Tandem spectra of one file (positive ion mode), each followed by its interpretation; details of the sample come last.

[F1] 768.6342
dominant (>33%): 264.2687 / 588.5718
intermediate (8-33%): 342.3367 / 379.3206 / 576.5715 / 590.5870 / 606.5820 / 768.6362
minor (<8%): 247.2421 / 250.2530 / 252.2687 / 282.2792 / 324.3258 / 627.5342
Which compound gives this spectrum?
Fragments are those of a hexosylceramide. Mass fits HexCer 18:1;O2/21:1, C45H85NO8, as [M+H]+. Double-bond positions are not determined. RT 19.3 min.
Peaks: 247.2421 = C18H31+; 252.2687 = C17H34N+; 264.2687 = C18H34N+; 282.2792 = C18H36NO+; 342.3367 = C21H44NO2+; 379.3206 = C24H43O3+; 576.5715 = C38H74NO2+; 588.5718 = C39H74NO2+; 590.5870 = C39H76NO2+; 606.5820 = C39H76NO3+; 768.6362 = C45H86NO8+ (precursor)

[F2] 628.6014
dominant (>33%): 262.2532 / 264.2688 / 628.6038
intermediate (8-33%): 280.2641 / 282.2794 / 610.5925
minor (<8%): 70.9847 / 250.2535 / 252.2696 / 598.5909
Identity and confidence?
Ion formula C42H78NO2+; adduct and structure open. (p = 0.99). RT 19.3 min.
Peaks: 250.2535 = C17H32N+; 252.2696 = C17H34N+; 262.2532 = C18H32N+; 264.2688 = C18H34N+; 280.2641 = C18H34NO+; 282.2794 = C18H36NO+; 598.5909 = C41H76NO+; 610.5925 = C42H76NO+; 628.6038 = C42H78NO2+ (precursor)

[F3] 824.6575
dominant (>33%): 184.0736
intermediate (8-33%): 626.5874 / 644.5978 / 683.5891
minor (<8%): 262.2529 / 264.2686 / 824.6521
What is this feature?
ether phosphatidylcholine; PC O-40:4; C48H90NO7P; [M+H]+. Sum composition; the individual chains are not resolved. RT 19.2 min.
Peaks: 262.2529 = C18H32N+; 264.2686 = C18H34N+; 626.5874 = C42H76NO2+; 644.5978 = C42H78NO3+; 824.6521 = C48H91NO7P+ (precursor)

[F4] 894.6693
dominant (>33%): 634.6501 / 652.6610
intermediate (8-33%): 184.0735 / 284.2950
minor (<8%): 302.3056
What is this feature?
Ion C48H96NO11S+, likely [M+H]+ of C48H95NO11S; structure open. Likely class: Sphingolipids. (p = 0.92). RT 19.4 min.
Peaks: 284.2950 = C18H38NO+; 302.3056 = C18H40NO2+; 634.6501 = C42H84NO2+; 652.6610 = C42H86NO3+

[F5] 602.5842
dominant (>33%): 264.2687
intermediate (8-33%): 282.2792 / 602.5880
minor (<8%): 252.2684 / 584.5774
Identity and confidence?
Ion formula C40H76NO2+; adduct and structure open. (p = 1.00). RT 19.2 min.
Peaks: 252.2684 = C17H34N+; 264.2687 = C18H34N+; 282.2792 = C18H36NO+; 584.5774 = C40H74NO+; 602.5880 = C40H76NO2+ (precursor)

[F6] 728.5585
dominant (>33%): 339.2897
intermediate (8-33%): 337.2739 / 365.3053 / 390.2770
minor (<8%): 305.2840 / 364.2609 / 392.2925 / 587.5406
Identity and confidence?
Ion C41H79NO7P+, likely [M+H]+ of C41H78NO7P; structure open. (p = 0.97). RT 19.2 min.
Peaks: 305.2840 = C21H37O+; 337.2739 = C21H37O3+; 339.2897 = C21H39O3+; 365.3053 = C23H41O3+; 390.2770 = C20H41NO4P+; 392.2925 = C20H43NO4P+; 587.5406 = C39H71O3+

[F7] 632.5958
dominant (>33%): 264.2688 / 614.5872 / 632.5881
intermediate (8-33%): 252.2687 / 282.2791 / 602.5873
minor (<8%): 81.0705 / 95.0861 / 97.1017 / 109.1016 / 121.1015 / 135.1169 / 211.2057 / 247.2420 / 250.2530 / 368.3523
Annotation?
Fragments are those of a ceramide. Mass fits Cer 18:1;O2/23:2, C41H77NO3, as [M+H]+. Double-bond positions are not determined. RT 19.3 min.
Peaks: 95.0861 = C7H11+; 247.2420 = C18H31+; 252.2687 = C17H34N+; 264.2688 = C18H34N+; 282.2791 = C18H36NO+; 602.5873 = C40H76NO2+; 614.5872 = C41H76NO2+

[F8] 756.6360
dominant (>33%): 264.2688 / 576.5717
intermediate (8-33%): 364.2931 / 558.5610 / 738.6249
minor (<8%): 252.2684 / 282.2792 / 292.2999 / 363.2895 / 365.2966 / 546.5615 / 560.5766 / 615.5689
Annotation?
Lipid: HexCer 18:1;O2/20:0 (C44H85NO8, [M+H]+). Double-bond positions are not determined. RT 19.2 min.
Peaks: 264.2688 = C18H34N+; 282.2792 = C18H36NO+; 292.2999 = C20H38N+; 363.2895 = C23H39O3+; 546.5615 = C37H72NO+; 558.5610 = C38H72NO+; 560.5766 = C38H74NO+; 576.5717 = C38H74NO2+; 615.5689 = C41H75O3+; 738.6249 = C44H84NO7+

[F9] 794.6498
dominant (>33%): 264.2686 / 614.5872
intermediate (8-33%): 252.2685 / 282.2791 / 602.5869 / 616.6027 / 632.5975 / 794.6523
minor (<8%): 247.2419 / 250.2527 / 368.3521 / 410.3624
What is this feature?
[M+H]+ of HexCer 18:1;O2/23:2, C47H87NO8 (rule-based lipid annotation). RT 19.3 min.
Peaks: 247.2419 = C18H31+; 252.2685 = C17H34N+; 264.2686 = C18H34N+; 282.2791 = C18H36NO+; 368.3521 = C23H46NO2+; 602.5869 = C40H76NO2+; 614.5872 = C41H76NO2+; 616.6027 = C41H78NO2+; 632.5975 = C41H78NO3+; 794.6523 = C47H88NO8+ (precursor)

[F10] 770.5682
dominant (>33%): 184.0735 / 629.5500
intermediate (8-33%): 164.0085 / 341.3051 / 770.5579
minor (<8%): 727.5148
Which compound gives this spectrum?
Ion formula C43H81NO8P+; adduct and structure open. Likely class: Glycerophospholipids. (p = 1.00). RT 19.1 min.
Peaks: 341.3051 = C21H41O3+; 629.5500 = C41H73O4+

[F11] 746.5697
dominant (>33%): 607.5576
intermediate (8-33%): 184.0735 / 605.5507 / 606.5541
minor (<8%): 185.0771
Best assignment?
Ion formula C41H81NO8P+; adduct and structure open. (p = 0.98). RT 19.2 min.
Peaks: 605.5507 = C39H73O4+

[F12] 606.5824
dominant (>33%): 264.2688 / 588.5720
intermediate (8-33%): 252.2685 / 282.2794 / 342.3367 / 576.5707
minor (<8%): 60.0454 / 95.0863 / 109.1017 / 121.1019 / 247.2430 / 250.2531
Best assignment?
Level 3: Cer 18:1;O2/21:1 | C39H75NO3 | [M+H]+. Double-bond positions are not determined. RT 19.4 min.
Peaks: 60.0454 = C2H6NO+; 95.0863 = C7H11+; 247.2430 = C18H31+; 250.2531 = C17H32N+; 252.2685 = C17H34N+; 264.2688 = C18H34N+; 282.2794 = C18H36NO+; 342.3367 = C21H44NO2+; 576.5707 = C38H74NO2+; 588.5720 = C39H74NO2+

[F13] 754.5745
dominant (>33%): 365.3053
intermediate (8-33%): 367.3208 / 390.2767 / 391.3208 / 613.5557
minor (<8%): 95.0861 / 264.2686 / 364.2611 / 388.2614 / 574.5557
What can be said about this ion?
Ion C43H81NO7P+, likely [M+H]+ of C43H80NO7P; structure open. Likely class: Glycerophospholipids. (p = 0.94). RT 19.1 min.
Peaks: 364.2611 = C18H39NO4P+; 365.3053 = C23H41O3+; 367.3208 = C23H43O3+; 390.2767 = C20H41NO4P+; 391.3208 = C25H43O3+; 574.5557 = C38H72NO2+; 613.5557 = C41H73O3+

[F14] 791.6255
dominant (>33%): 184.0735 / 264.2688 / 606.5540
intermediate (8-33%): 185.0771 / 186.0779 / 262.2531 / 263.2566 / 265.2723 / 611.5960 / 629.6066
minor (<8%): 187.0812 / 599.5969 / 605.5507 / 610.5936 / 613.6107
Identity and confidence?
No annotation. RT 19.3 min.

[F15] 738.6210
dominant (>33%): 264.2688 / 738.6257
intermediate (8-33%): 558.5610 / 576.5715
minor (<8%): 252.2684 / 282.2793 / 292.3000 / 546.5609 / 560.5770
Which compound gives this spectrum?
Ion formula C44H84NO7+; adduct and structure open. (p = 0.98). RT 19.2 min.
Peaks: 264.2688 = C18H34N+; 292.3000 = C20H38N+; 546.5609 = C37H72NO+; 558.5610 = C38H72NO+; 560.5770 = C38H74NO+; 576.5715 = C38H74NO2+; 738.6257 = C44H84NO7+ (precursor)

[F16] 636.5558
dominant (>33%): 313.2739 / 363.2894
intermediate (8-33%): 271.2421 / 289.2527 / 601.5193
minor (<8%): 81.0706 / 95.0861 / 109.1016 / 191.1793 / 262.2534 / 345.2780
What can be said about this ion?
DG 16:0_20:3, C39H70O5, [M+NH4]+; diacylglycerol by its class-specific fragments. Chain lengths come from the fragments; sn-positions and double-bond positions are open. RT 19.4 min.
Peaks: 95.0861 = C7H11+; 271.2421 = C20H31+; 289.2527 = C20H33O+; 313.2739 = C19H37O3+; 345.2780 = C23H37O2+; 363.2894 = C23H39O3+; 601.5193 = C39H69O4+

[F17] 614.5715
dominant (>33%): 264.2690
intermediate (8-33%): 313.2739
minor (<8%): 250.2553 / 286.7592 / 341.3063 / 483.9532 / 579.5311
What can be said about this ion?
Ion formula C37H76NO5+; adduct and structure open. (p = 0.98). RT 19.4 min.
Peaks: 264.2690 = C18H34N+; 313.2739 = C19H37O3+; 341.3063 = C21H41O3+

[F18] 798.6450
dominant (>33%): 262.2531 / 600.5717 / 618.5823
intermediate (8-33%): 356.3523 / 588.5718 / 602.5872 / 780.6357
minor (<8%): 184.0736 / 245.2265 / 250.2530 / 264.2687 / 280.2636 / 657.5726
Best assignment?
Ion C46H88NO9+, likely [M+H]+ of C46H87NO9; structure open. (p = 0.97). RT 19.1 min.
Peaks: 245.2265 = C18H29+; 250.2530 = C17H32N+; 262.2531 = C18H32N+; 264.2687 = C18H34N+; 280.2636 = C18H34NO+; 356.3523 = C22H46NO2+; 588.5718 = C39H74NO2+; 600.5717 = C40H74NO2+; 602.5872 = C40H76NO2+; 618.5823 = C40H76NO3+; 780.6357 = C46H86NO8+

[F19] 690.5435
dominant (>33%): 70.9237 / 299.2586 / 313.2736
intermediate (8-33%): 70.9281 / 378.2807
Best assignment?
Ion C38H77NO7P+, likely [M+H]+ of C38H76NO7P; structure open. (p = 0.93). RT 19.2 min.
Peaks: 299.2586 = C18H35O3+; 313.2736 = C19H37O3+; 378.2807 = C26H36NO+

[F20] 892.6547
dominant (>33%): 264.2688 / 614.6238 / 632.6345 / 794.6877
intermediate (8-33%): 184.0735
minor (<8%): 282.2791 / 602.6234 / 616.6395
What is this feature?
Ion C48H94NO11S+, likely [M+H]+ of C48H93NO11S; structure open. Likely class: Sphingolipids. (p = 0.94). RT 19.2 min.
Peaks: 264.2688 = C18H34N+; 282.2791 = C18H36NO+; 602.6234 = C41H80NO+; 614.6238 = C42H80NO+; 616.6395 = C42H82NO+; 632.6345 = C42H82NO2+; 794.6877 = C48H92NO7+

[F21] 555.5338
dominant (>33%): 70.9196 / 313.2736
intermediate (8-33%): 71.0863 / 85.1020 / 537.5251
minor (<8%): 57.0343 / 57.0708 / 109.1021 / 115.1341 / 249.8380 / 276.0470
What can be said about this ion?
Ion formula C35H71O4+; adduct and structure open. Likely class: Glycerolipids. (p = 1.00). RT 19.2 min.
Peaks: 57.0708 = C4H9+; 71.0863 = C5H11+; 85.1020 = C6H13+; 313.2736 = C19H37O3+; 537.5251 = C35H69O3+

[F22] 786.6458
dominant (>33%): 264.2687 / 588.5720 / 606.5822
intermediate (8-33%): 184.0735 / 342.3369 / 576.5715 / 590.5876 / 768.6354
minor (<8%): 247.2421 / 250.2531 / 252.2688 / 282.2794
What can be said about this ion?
Ion C45H88NO9+, likely [M+H]+ of C45H87NO9; structure open. Likely class: Fatty Acyls. (p = 0.95). RT 19.4 min.
Peaks: 247.2421 = C18H31+; 250.2531 = C17H32N+; 252.2688 = C17H34N+; 264.2687 = C18H34N+; 282.2794 = C18H36NO+; 342.3369 = C21H44NO2+; 576.5715 = C38H74NO2+; 588.5720 = C39H74NO2+; 590.5876 = C39H76NO2+; 606.5822 = C39H76NO3+; 768.6354 = C45H86NO8+

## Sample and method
Sample origin: Mus musculus
Instrument: Q Exactive
Genotype: wild type
Extract: chloroform lipid extract, 3x diluted
Material: whole brain
Data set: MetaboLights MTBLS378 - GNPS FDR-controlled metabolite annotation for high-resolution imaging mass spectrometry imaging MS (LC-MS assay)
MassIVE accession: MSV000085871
